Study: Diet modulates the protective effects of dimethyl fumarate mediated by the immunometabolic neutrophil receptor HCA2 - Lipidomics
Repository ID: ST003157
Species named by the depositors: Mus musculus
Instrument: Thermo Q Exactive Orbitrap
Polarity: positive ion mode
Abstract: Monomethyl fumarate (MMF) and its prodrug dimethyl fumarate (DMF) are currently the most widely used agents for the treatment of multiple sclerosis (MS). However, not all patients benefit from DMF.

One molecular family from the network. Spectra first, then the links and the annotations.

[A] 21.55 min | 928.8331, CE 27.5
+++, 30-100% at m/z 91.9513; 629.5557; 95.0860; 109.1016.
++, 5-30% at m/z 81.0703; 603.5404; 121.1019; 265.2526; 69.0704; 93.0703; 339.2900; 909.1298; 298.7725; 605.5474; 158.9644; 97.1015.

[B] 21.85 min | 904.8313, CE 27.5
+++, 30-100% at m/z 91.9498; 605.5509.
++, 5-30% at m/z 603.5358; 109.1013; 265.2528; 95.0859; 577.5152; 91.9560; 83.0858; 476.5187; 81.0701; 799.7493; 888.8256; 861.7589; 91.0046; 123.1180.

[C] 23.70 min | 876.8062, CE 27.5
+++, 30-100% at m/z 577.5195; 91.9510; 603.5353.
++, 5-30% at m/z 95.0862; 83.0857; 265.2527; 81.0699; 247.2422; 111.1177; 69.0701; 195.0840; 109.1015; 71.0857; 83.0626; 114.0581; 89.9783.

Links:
C to B: +28.0251, +C2H4
C to A: +52.0268, +C4H4

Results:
C: Best ion formula, uncertain: C55H106NO6+.
B: triacylglycerol; TG 54:2; C57H106O6; [M+NH4]+. Sum composition; the individual chains are not resolved.
A: triacylglycerol; TG 56:4; C59H106O6; [M+NH4]+.
